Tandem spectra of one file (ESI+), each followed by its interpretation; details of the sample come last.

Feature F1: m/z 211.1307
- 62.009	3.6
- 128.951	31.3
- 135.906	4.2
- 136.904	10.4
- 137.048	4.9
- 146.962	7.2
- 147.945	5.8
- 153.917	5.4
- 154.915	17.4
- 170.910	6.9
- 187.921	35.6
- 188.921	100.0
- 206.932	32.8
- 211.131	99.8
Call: Unassigned. Retention 141 s.

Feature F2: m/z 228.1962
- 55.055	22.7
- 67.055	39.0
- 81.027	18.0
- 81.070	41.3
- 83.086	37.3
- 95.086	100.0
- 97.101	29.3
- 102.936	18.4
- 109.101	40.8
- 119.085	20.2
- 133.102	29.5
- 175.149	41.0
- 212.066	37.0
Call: Composition C13H26NO2+; not identified further. Retention 280 s.
Fragment ions: 55.055: C4H7+; 67.055: C5H7+; 81.070: C6H9+; 83.086: C6H11+; 95.086: C7H11+; 97.101: C7H13+; 109.101: C8H13+; 119.085: C9H11+; 133.102: C10H13+; 175.149: C13H19+

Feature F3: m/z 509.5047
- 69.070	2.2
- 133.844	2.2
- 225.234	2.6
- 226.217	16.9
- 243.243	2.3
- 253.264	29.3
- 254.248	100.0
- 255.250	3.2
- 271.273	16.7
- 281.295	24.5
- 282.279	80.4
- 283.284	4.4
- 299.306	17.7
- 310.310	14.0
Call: C32H65N2O2+; most likely C32H64N2O2 as [M+H]+. No structure assigned. Likely class: Fatty Acyls. Retention 629 s.
Possible structures for C32H64N2O2 [M+H]+ (probability): N-[2-(tetradecanoylamino)ethyl]hexadecanamide, CCCCCCCCCCCCCCCC(=O)NCCNC(=O)CCCCCCCCCCCCC 50%; none of these 50%
Fragment ions: 226.217: C14H28NO+; 253.264: C16H33N2+; 254.248: C16H32NO+; 281.295: C18H37N2+; 282.279: C18H36NO+; 299.306: C18H39N2O+; 310.310: C20H40NO+

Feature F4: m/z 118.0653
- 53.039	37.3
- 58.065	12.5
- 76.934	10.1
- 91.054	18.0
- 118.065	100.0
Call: Composition C8H8N+; not identified further. Retention 607 s.
Fragment ions: 53.039: C4H5+; 91.054: C7H7+; 118.065: precursor

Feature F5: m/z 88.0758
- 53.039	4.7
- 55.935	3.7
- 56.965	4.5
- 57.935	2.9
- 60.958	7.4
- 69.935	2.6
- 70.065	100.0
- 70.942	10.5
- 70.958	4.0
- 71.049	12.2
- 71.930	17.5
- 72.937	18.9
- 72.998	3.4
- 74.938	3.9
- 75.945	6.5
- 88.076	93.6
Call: C4H10NO+; most likely C4H9NO as [M+H]+. No structure assigned. Retention 68 s.
Fragment ions: 53.039: C4H5+; 70.065: C4H8N+; 71.049: C4H7O+; 88.076: precursor

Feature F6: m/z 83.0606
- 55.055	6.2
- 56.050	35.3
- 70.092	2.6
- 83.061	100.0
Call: C4H7N2+; most likely C4H6N2 as [M+H]+. No structure assigned. Retention 577 s.
Possible structures for C4H6N2 [M+H]+ (probability): Fomepizole, Cc1cn[nH]c1 37%; 1-Methylimidazole, Cn1ccnc1 11%; 2-Methylimidazole, Cc1ncc[nH]1 9%; none of these 43%
Fragment ions: 56.050: C3H6N+; 83.061: precursor

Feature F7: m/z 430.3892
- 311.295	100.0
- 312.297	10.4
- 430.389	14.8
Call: Composition C25H52NO4+; not identified further. Retention 452 s.
Possible structures for C25H52NO4 [M]+ (probability): bis(2-hydroxyethyl)-methyl-(2-octadecanoyloxyethyl)azanium, CCCCCCCCCCCCCCCCCC(=O)OCC[N+](C)(CCO)CCO 36%; none of these 64%
Fragment ions: 311.295: C20H39O2+; 430.389: precursor

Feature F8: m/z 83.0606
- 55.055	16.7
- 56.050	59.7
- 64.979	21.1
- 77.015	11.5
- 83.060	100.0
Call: C4H7N2+; most likely C4H6N2 as [M+H]+. No structure assigned. Retention 607 s.
Possible structures for C4H6N2 [M+H]+ (probability): Fomepizole, Cc1cn[nH]c1 39%; 4-methylimidazole, Cc1cnc[nH]1 11%; 1-Methylimidazole, Cn1ccnc1 9%; none of these 41%
Fragment ions: 56.050: C3H6N+; 83.060: precursor

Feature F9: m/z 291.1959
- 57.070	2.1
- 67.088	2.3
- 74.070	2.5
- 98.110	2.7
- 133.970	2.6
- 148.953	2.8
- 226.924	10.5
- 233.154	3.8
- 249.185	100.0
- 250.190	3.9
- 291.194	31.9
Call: Composition C18H27O3+; not identified further. Retention 364 s.
Fragment ions: 249.185: C16H25O2+; 291.194: precursor

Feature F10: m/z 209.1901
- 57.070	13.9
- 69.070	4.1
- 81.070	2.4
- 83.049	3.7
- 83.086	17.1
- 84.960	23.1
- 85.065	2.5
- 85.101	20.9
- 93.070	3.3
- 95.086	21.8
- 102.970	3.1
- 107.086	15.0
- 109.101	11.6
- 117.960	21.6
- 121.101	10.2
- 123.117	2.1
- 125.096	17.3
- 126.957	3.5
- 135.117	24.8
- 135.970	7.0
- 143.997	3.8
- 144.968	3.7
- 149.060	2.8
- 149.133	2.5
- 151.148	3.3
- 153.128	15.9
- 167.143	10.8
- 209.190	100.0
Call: Composition C14H25O+; not identified further. Retention 319 s.
Possible structures for C14H26O2 [M+H-H2O]+ (probability): 2,4,7,9-Tetramethyl-5-decyne-4,7-diol, CC(C)CC(C)(O)C#CC(C)(O)CC(C)C 30%; none of these 70%
Fragment ions: 57.070: C4H9+; 69.070: C5H9+; 81.070: C6H9+; 83.049: C5H7O+; 83.086: C6H11+; 85.065: C5H9O+; 85.101: C6H13+; 93.070: C7H9+; 95.086: C7H11+; 107.086: C8H11+; 109.101: C8H13+; 121.101: C9H13+; 123.117: C9H15+; 125.096: C8H13O+; 135.117: C10H15+; 149.133: C11H17+; 151.148: C11H19+; 153.128: C10H17O+; 167.143: C11H19O+; 209.190: precursor

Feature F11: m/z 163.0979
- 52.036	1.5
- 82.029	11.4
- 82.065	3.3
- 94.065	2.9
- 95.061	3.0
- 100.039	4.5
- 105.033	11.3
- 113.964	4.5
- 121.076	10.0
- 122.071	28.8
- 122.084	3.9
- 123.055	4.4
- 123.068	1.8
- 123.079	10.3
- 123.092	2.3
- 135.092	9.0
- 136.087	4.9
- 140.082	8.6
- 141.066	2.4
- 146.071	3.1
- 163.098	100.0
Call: Composition C8H11N4+; not identified further. Retention 702 s.
Fragment ions: 82.065: C5H8N+; 94.065: C6H8N+; 95.061: C5H7N2+; 121.076: C7H9N2+; 122.071: C6H8N3+; 122.084: C7H10N2+•; 123.068: C5H7N4+; 123.079: C6H9N3+•; 123.092: C7H11N2+; 136.087: C7H10N3+; 146.071: C8H8N3+; 163.098: precursor

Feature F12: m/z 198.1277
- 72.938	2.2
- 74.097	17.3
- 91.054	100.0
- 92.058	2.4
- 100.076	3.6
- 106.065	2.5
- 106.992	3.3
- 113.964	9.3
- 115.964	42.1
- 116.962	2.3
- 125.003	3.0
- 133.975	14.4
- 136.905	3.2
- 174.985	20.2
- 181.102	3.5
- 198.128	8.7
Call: Composition C14H16N+; not identified further. Retention 167 s.
Fragment ions: 91.054: C7H7+; 198.128: precursor

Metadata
MS platform: Q Exactive
Preparation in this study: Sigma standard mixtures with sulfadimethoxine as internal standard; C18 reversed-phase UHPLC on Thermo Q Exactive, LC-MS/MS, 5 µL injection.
Sample: method: C18 reversed-phase UHPLC, Q Exactive, LC-MS/MS; material: Sigma chemical standard mixture; run type: standard
Study: ONR - Primary - Standards
